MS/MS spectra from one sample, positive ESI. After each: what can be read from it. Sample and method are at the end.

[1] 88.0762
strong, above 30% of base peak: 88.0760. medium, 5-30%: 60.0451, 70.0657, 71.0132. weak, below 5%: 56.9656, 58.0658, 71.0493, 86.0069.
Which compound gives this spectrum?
C4H10NO+; most likely C4H9NO as [M+H]+. No structure assigned. It comes off at 2.4 min.
Structure candidates for C4H9NO [M+H]+, most likely first: N-ethylacetamide, CCNC(C)=O: 0.43; 3-methylazetidin-2-ol, CC1CNC1O: 0.06; 1-methylazetidin-2-ol, CN1CCC1O: 0.06; 2-methylazetidin-2-ol, CC1(O)CCN1: 0.04; not listed: 0.41
Assigned peaks: 88.0760 C4H10NO+ (precursor); 71.0493 C4H7O+ (loss of NH3); 70.0657 C4H8N+ (loss of H2O); 60.0451 C2H6NO+ (loss of C2H4); 58.0658 C3H8N+ (loss of CH2O)

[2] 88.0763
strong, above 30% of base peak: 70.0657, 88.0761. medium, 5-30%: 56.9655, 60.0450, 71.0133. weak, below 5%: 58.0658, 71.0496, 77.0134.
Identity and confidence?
C4H10NO+; most likely C4H9NO as [M+H]+. No structure assigned. It comes off at 2.2 min.
Structure candidates for C4H9NO [M+H]+, most likely first: N-ethylacetamide, CCNC(C)=O: 0.43; 3-methylazetidin-2-ol, CC1CNC1O: 0.06; 1-methylazetidin-2-ol, CN1CCC1O: 0.06; 2-methylazetidin-2-ol, CC1(O)CCN1: 0.04; not listed: 0.41
Assigned peaks: 88.0761 C4H10NO+ (precursor); 71.0496 C4H7O+ (loss of NH3); 70.0657 C4H8N+ (loss of H2O); 60.0450 C2H6NO+ (loss of C2H4); 58.0658 C3H8N+ (loss of CH2O)

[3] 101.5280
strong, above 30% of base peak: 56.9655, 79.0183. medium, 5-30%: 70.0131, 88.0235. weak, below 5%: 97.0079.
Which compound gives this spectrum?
No confident match or formula. It comes off at 0.5 min.

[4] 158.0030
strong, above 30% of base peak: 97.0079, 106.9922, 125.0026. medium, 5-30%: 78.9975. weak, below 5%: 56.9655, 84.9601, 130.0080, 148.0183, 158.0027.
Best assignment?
Not annotated. It comes off at 1.6 min.

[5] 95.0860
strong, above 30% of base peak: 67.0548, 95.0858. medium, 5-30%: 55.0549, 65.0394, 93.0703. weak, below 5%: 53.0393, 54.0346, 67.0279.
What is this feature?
The ion is C7H11+. It comes off at 0.0 min.
Assigned peaks: 95.0858 C7H11+ (precursor); 67.0548 C5H7+ (loss of C2H4); 65.0394 C5H5+ (loss of C2H6); 55.0549 C4H7+ (loss of C3H4); 53.0393 C4H5+ (loss of C3H6)

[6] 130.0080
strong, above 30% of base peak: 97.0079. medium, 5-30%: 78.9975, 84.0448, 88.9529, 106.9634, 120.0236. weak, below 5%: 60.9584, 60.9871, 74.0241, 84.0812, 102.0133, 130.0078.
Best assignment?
Not annotated. It comes off at 2.3 min.

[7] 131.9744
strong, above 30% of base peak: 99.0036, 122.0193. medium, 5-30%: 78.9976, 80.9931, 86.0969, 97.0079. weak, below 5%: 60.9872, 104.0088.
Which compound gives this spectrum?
No annotation. It comes off at 0.4 min.

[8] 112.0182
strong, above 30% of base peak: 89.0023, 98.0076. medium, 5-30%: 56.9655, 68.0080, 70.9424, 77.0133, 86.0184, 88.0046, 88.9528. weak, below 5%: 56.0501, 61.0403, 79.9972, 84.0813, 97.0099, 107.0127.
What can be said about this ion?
Not annotated. It comes off at 0.5 min.

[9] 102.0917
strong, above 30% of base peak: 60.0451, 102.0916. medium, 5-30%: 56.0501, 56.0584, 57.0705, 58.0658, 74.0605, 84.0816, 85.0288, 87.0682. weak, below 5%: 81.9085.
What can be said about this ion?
The ion is C5H12NO+. It comes off at 0.1 min.
Assigned peaks: 102.0916 C5H12NO+ (precursor); 84.0816 C5H10N+ (loss of H2O); 74.0605 C3H8NO+ (loss of C2H4); 60.0451 C2H6NO+ (loss of C3H6); 58.0658 C3H8N+ (loss of C2H4O); 57.0705 C4H9+ (loss of CH3NO); 56.0501 C3H6N+ (loss of C2H6O)

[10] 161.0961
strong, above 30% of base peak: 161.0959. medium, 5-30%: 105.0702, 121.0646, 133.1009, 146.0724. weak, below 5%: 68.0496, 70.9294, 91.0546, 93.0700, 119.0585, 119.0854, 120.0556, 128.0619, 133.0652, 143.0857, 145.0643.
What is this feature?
The ion is C11H13O+. It comes off at 0.0 min.
Assigned peaks: 161.0959 C11H13O+ (precursor); 146.0724 C10H10O+•; 145.0643 C10H9O+ (loss of CH4); 143.0857 C11H11+ (loss of H2O); 133.1009 C10H13+ (loss of CO); 133.0652 C9H9O+ (loss of C2H4); 121.0646 C8H9O+ (loss of C3H4); 119.0854 C9H11+ (loss of C2H2O); 105.0702 C8H9+ (loss of C3H4O); 93.0700 C7H9+ (loss of C4H4O); 91.0546 C7H7+ (loss of C4H6O)

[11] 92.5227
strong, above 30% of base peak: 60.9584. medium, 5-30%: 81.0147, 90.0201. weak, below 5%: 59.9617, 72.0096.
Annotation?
No confident match or formula. It comes off at 1.9 min.

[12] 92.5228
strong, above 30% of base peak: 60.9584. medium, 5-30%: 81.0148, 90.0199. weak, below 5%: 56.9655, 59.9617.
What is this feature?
Unknown. It comes off at 1.6 min.

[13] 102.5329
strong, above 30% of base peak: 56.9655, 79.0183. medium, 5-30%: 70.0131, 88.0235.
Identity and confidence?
Unknown. It comes off at 0.9 min.

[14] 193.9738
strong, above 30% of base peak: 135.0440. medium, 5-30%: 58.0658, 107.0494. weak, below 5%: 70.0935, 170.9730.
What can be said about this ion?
No annotation. It comes off at 0.9 min.

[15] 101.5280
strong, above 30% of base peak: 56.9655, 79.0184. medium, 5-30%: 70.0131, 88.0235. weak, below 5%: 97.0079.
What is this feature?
Unknown. It comes off at 0.3 min.

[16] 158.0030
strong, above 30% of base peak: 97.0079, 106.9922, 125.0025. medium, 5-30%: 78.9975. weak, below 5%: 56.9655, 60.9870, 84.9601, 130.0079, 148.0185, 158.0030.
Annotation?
Unassigned. It comes off at 2.3 min.

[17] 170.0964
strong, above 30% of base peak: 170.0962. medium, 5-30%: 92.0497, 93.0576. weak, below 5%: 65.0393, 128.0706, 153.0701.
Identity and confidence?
The ion is C12H12N+. It comes off at 0.0 min.
Assigned peaks: 170.0962 C12H12N+ (precursor); 153.0701 C12H9+ (loss of NH3); 93.0576 C6H7N+•; 92.0497 C6H6N+ (loss of C6H6)

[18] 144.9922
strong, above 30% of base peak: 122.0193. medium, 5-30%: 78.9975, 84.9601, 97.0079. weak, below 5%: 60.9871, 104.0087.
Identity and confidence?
Unknown. It comes off at 1.2 min.

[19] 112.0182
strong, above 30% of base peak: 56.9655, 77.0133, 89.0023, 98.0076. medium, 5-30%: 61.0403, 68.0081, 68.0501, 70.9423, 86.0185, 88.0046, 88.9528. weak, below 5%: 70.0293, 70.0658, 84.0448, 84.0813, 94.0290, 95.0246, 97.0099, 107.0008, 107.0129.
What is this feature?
No annotation. It comes off at 1.8 min.

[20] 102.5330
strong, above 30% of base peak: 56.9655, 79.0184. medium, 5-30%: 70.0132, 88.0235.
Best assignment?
Unassigned. It comes off at 0.4 min.

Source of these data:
Acquired on: Q Exactive Plus
Sample: setting: city: Wilmington; material: backyard soil; method: C18 reverse phase, positive mode, Q Exactive Plus; extract: methanol/dichloromethane/ethyl acetate/acetonitrile 1:1:1:1; state: NC
Title: Universtiy of Oklahoma USA soils 2019
